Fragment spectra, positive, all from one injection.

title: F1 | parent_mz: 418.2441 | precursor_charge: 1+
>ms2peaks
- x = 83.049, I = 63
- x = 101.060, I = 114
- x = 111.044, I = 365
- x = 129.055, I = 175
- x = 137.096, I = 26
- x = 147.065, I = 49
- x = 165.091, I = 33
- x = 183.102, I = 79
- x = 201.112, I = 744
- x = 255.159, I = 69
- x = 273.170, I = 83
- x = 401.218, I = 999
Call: Composition C20H36NO8+; not identified further. Likely class: Carboxylic acids and derivatives. tR 9.6 min.
Peak assignments: 401.218: C20H33O8+ loss of NH3 | 273.170: C14H25O5+ | 255.159: C14H23O4+ | 201.112: C10H17O4+ | 183.102: C10H15O3+ | 147.065: C6H11O4+ | 129.055: C6H9O3+ | 111.044: C6H7O2+ | 101.060: C5H9O2+ | 83.049: C5H7O+

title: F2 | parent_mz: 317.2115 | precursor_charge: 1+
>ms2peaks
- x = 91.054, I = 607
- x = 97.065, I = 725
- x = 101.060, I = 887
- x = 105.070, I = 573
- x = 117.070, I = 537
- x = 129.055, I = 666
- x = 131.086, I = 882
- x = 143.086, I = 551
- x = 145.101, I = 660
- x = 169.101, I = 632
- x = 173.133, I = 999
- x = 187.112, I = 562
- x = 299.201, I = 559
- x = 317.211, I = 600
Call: Composition C20H29O3+; not identified further. tR 9.7 min.
Peak assignments: 317.211: C20H29O3+ precursor | 299.201: C20H27O2+ loss of H2O | 187.112: C13H15O+ | 173.133: C13H17+ | 169.101: C13H13+ | 145.101: C11H13+ | 143.086: C11H11+ | 131.086: C10H11+ | 129.055: C6H9O3+ | 117.070: C9H9+ | 105.070: C8H9+ | 101.060: C5H9O2+ | 97.065: C6H9O+ | 91.054: C7H7+

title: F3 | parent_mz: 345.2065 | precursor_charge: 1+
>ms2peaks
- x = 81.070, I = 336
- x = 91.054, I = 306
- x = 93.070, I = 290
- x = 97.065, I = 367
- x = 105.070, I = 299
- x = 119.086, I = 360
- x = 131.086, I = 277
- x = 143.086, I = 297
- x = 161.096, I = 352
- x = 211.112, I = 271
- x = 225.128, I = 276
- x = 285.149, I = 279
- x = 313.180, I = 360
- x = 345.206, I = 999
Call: Composition C21H29O4+; not identified further. tR 9.7 min.
Peak assignments: 345.206: C21H29O4+ precursor | 313.180: C20H25O3+ loss of CH4O | 285.149: C18H21O3+ loss of C3H8O | 225.128: C16H17O+ | 211.112: C15H15O+ | 161.096: C11H13O+ | 143.086: C11H11+ | 131.086: C10H11+ | 119.086: C9H11+ | 105.070: C8H9+ | 97.065: C6H9O+ | 93.070: C7H9+ | 91.054: C7H7+ | 81.070: C6H9+

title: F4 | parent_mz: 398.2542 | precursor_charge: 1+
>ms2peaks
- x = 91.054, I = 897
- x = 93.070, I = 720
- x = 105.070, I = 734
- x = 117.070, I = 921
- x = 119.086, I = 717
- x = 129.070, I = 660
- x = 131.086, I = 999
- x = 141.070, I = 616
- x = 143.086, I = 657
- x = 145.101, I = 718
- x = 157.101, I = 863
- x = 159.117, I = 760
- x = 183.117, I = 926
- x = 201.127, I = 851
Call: Composition C21H36NO6+; not identified further. tR 9.7 min.
Peak assignments: 201.127: C14H17O+ | 183.117: C14H15+ | 159.117: C12H15+ | 157.101: C12H13+ | 145.101: C11H13+ | 143.086: C11H11+ | 141.070: C11H9+ | 131.086: C10H11+ | 129.070: C10H9+ | 119.086: C9H11+ | 117.070: C9H9+ | 105.070: C8H9+ | 93.070: C7H9+ | 91.054: C7H7+

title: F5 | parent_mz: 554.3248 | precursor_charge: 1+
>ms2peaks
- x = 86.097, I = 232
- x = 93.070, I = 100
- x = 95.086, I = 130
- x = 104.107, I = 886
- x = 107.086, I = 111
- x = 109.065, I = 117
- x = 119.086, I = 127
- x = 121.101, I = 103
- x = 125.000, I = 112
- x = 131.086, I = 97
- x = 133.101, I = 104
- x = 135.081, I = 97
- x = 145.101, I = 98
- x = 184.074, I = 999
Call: Level 3: LPC 21:6 | C29H48NO7P | [M+H]+. tR 9.7 min.
Peak assignments: 184.074: C5H15NO4P+ | 145.101: C11H13+ | 135.081: C9H11O+ | 133.101: C10H13+ | 131.086: C10H11+ | 125.000: C2H6O4P+ | 121.101: C9H13+ | 119.086: C9H11+ | 109.065: C7H9O+ | 107.086: C8H11+ | 104.107: C5H14NO+ | 95.086: C7H11+ | 93.070: C7H9+ | 86.097: C5H12N+

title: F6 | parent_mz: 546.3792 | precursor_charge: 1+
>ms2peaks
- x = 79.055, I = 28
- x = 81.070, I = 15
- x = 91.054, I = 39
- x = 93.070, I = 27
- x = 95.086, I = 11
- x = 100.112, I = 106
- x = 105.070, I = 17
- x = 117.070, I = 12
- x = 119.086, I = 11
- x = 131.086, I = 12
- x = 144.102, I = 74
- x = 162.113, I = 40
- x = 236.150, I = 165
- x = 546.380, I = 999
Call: Level 3: LDGTS 22:6 | C32H51NO6 | [M+H]+. The chain is known only by its carbons and double bonds. tR 9.7 min.
Peak assignments: 546.380: C32H52NO6+ precursor | 236.150: C10H22NO5+ | 162.113: C7H16NO3+ | 144.102: C7H14NO2+ | 131.086: C10H11+ | 119.086: C9H11+ | 117.070: C9H9+ | 105.070: C8H9+ | 100.112: C6H14N+ | 95.086: C7H11+ | 93.070: C7H9+ | 91.054: C7H7+ | 81.070: C6H9+ | 79.055: C6H7+

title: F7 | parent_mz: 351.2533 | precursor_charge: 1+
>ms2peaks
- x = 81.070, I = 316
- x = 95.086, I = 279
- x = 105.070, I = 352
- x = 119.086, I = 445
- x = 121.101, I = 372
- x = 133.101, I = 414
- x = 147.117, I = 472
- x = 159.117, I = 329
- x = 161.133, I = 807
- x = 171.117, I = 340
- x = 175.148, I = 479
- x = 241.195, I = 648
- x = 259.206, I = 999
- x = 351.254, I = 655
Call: Composition C21H35O4+; not identified further. tR 9.7 min.
Peak assignments: 351.254: C21H35O4+ precursor | 259.206: C18H27O+ loss of C3H8O3 | 241.195: C18H25+ | 175.148: C13H19+ | 171.117: C13H15+ | 161.133: C12H17+ | 159.117: C12H15+ | 147.117: C11H15+ | 133.101: C10H13+ | 121.101: C9H13+ | 119.086: C9H11+ | 105.070: C8H9+ | 95.086: C7H11+ | 81.070: C6H9+

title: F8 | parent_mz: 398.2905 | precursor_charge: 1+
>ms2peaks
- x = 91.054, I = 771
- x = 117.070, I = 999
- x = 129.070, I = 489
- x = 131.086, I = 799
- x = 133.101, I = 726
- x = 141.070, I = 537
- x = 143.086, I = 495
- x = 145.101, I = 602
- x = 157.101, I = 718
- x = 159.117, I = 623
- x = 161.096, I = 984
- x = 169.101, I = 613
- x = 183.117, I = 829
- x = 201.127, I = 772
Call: Composition C22H40NO5+; not identified further. tR 9.7 min.
Peak assignments: 201.127: C14H17O+ | 183.117: C14H15+ | 169.101: C13H13+ | 161.096: C11H13O+ | 159.117: C12H15+ | 157.101: C12H13+ | 145.101: C11H13+ | 143.086: C11H11+ | 141.070: C11H9+ | 133.101: C10H13+ | 131.086: C10H11+ | 129.070: C10H9+ | 117.070: C9H9+ | 91.054: C7H7+

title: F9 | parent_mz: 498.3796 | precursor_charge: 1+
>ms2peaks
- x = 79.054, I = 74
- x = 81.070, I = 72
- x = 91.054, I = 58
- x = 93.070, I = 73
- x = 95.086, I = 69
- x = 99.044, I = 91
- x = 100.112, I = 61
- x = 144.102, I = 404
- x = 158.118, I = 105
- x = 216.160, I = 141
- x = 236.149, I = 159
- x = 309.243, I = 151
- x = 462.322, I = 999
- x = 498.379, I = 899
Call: Level 3: LDGTS 18:2 | C28H51NO6 | [M+H]+. tR 9.7 min.
Peak assignments: 498.379: C28H52NO6+ precursor | 309.243: C19H33O3+ | 236.149: C10H22NO5+ | 216.160: C11H22NO3+ | 158.118: C8H16NO2+ | 144.102: C7H14NO2+ | 100.112: C6H14N+ | 99.044: C5H7O2+ | 95.086: C7H11+ | 93.070: C7H9+ | 91.054: C7H7+ | 81.070: C6H9+ | 79.054: C6H7+

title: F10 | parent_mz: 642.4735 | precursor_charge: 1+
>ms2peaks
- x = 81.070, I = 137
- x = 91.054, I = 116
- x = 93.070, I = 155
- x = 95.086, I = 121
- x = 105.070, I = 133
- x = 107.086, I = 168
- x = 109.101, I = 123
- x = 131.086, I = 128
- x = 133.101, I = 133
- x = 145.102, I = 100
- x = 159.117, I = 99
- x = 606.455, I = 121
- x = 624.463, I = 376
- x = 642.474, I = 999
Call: Composition C39H64NO6+; not identified further. tR 9.7 min.
Peak assignments: 642.474: C39H64NO6+ precursor | 624.463: C39H62NO5+ loss of H2O | 159.117: C12H15+ | 145.102: C11H13+ | 133.101: C10H13+ | 131.086: C10H11+ | 109.101: C8H13+ | 107.086: C8H11+ | 105.070: C8H9+ | 95.086: C7H11+ | 93.070: C7H9+ | 91.054: C7H7+ | 81.070: C6H9+

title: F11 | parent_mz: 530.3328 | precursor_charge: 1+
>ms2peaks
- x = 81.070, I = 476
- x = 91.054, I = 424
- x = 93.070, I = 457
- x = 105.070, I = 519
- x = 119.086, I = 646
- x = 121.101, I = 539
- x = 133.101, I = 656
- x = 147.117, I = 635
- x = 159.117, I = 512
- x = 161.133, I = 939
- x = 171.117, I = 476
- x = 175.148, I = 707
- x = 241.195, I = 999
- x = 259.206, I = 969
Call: Ion C27H48NO9+, likely [M+NH4]+ of C27H44O9; structure open. tR 9.8 min.
Peak assignments: 259.206: C18H27O+ | 241.195: C18H25+ | 175.148: C13H19+ | 171.117: C13H15+ | 161.133: C12H17+ | 159.117: C12H15+ | 147.117: C11H15+ | 133.101: C10H13+ | 121.101: C9H13+ | 119.086: C9H11+ | 105.070: C8H9+ | 93.070: C7H9+ | 91.054: C7H7+ | 81.070: C6H9+

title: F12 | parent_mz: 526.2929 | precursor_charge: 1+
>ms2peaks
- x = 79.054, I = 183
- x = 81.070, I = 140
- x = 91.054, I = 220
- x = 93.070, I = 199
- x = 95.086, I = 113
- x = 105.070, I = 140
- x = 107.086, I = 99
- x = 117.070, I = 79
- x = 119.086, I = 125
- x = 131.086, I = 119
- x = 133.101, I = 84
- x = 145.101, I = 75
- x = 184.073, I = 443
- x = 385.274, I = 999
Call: Composition C27H45NO7P+; not identified further. Likely class: Glycerophospholipids. tR 9.8 min.
Peak assignments: 385.274: C25H37O3+ | 184.073: C5H15NO4P+ | 145.101: C11H13+ | 133.101: C10H13+ | 131.086: C10H11+ | 119.086: C9H11+ | 117.070: C9H9+ | 107.086: C8H11+ | 105.070: C8H9+ | 95.086: C7H11+ | 93.070: C7H9+ | 91.054: C7H7+ | 81.070: C6H9+ | 79.054: C6H7+

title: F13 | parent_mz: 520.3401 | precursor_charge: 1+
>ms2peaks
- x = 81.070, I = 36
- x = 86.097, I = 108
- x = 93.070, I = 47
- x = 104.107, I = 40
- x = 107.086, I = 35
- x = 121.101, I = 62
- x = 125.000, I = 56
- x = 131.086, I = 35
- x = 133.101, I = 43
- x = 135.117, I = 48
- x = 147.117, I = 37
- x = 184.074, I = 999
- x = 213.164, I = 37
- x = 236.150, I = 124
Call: Level 3: LPC 18:2 | C26H50NO7P | [M+H]+. The chain is known only by its carbons and double bonds. tR 9.8 min.
Peak assignments: 184.074: C5H15NO4P+ | 135.117: C10H15+ | 133.101: C10H13+ | 125.000: C2H6O4P+ | 121.101: C9H13+ | 93.070: C7H9+ | 86.097: C5H12N+

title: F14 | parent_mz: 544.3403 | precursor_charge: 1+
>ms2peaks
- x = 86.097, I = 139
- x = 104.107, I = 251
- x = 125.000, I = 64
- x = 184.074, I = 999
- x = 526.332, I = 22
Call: Fragments are those of a lysophosphatidylcholine. Mass fits LPC 20:4, C28H50NO7P, as [M+H]+. tR 9.8 min.
Peak assignments: 184.074: C5H15NO4P+ | 125.000: C2H6O4P+ | 104.107: C5H14NO+ | 86.097: C5H12N+

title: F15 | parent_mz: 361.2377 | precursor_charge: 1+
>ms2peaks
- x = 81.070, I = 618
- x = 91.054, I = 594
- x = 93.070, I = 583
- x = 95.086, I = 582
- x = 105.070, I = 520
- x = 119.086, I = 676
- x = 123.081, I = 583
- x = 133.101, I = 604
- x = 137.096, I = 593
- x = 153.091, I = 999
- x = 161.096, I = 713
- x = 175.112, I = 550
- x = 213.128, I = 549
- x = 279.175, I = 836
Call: Ion C22H33O4+, likely [M+H]+ of C22H32O4; structure open. tR 9.8 min.
Peak assignments: 279.175: C20H23O+ loss of C2H10O3 | 213.128: C15H17O+ | 175.112: C12H15O+ | 161.096: C11H13O+ | 153.091: C9H13O2+ | 137.096: C9H13O+ | 133.101: C10H13+ | 123.081: C8H11O+ | 119.086: C9H11+ | 105.070: C8H9+ | 95.086: C7H11+ | 93.070: C7H9+ | 91.054: C7H7+ | 81.070: C6H9+

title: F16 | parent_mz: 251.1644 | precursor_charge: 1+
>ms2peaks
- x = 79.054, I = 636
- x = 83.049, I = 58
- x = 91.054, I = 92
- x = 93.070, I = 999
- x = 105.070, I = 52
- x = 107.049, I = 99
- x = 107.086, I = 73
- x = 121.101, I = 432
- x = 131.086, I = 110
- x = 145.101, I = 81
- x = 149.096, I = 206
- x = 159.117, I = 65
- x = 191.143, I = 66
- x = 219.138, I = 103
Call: Composition C15H23O3+; not identified further. tR 9.9 min.
Peak assignments: 219.138: C14H19O2+ loss of CH4O | 191.143: C13H19O+ loss of C2H4O2 | 159.117: C12H15+ loss of C3H8O3 | 149.096: C10H13O+ | 145.101: C11H13+ | 131.086: C10H11+ | 121.101: C9H13+ | 107.086: C8H11+ | 107.049: C7H7O+ | 105.070: C8H9+ | 93.070: C7H9+ | 91.054: C7H7+ | 83.049: C5H7O+ | 79.054: C6H7+

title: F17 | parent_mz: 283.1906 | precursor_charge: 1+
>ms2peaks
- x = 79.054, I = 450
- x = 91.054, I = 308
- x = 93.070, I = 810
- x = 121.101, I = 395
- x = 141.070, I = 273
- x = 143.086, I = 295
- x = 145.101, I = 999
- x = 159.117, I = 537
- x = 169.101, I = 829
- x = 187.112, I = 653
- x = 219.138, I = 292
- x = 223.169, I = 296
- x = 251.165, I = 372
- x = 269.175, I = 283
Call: Ion C16H27O4+, likely [M+H]+ of C16H26O4; structure open. tR 9.9 min.
Peak assignments: 269.175: C15H25O4+ loss of CH2 | 251.165: C15H23O3+ loss of CH4O | 223.169: C14H23O2+ loss of C2H4O2 | 219.138: C14H19O2+ loss of C2H8O2 | 187.112: C13H15O+ loss of C3H12O3 | 169.101: C13H13+ | 145.101: C11H13+ | 143.086: C11H11+ | 141.070: C11H9+ | 121.101: C9H13+ | 93.070: C7H9+ | 91.054: C7H7+ | 79.054: C6H7+

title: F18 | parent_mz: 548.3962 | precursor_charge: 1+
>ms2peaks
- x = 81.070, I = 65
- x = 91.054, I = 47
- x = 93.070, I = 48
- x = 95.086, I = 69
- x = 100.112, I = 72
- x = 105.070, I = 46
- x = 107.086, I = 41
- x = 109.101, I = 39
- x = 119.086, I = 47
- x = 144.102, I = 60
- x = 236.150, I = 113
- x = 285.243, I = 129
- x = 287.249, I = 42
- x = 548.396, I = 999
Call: LDGTS 22:5, C32H53NO6, [M+H]+; lyso-DGTS or lyso-DGTA betaine lipid by its class-specific fragments. tR 9.9 min.
Peak assignments: 548.396: C32H54NO6+ precursor | 285.243: C17H33O3+ | 236.150: C10H22NO5+ | 144.102: C7H14NO2+ | 119.086: C9H11+ | 109.101: C8H13+ | 107.086: C8H11+ | 105.070: C8H9+ | 100.112: C6H14N+ | 95.086: C7H11+ | 93.070: C7H9+ | 91.054: C7H7+ | 81.070: C6H9+

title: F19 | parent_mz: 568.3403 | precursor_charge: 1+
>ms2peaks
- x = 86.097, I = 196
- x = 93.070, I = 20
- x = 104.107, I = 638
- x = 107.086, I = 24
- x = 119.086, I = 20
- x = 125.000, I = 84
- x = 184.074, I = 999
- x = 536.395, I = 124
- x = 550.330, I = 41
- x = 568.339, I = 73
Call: LPC 22:6, C30H50NO7P, [M+H]+; lysophosphatidylcholine by its class-specific fragments. Double-bond position and branching are not determined. tR 9.9 min.
Peak assignments: 568.339: C30H51NO7P+ precursor | 550.330: C30H49NO6P+ loss of H2O | 184.074: C5H15NO4P+ | 125.000: C2H6O4P+ | 104.107: C5H14NO+ | 86.097: C5H12N+

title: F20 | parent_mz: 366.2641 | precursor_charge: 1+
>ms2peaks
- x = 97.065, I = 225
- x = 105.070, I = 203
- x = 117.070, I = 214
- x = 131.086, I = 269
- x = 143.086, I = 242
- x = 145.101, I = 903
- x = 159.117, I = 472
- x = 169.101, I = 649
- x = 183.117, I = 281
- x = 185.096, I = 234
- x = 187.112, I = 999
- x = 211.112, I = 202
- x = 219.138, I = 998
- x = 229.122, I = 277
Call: Composition C21H36NO4+; not identified further. tR 9.9 min.
Peak assignments: 219.138: C14H19O2+ | 187.112: C13H15O+ | 185.096: C13H13O+ | 183.117: C14H15+ | 169.101: C13H13+ | 159.117: C12H15+ | 145.101: C11H13+ | 143.086: C11H11+ | 131.086: C10H11+ | 117.070: C9H9+ | 105.070: C8H9+ | 97.065: C6H9O+

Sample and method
Source given for the study: Ocean Environmental Samples
Acquired on: Q Exactive
This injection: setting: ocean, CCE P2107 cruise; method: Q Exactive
Project: 220420 CCEP2107JA EnvMetabOrbi
Accession: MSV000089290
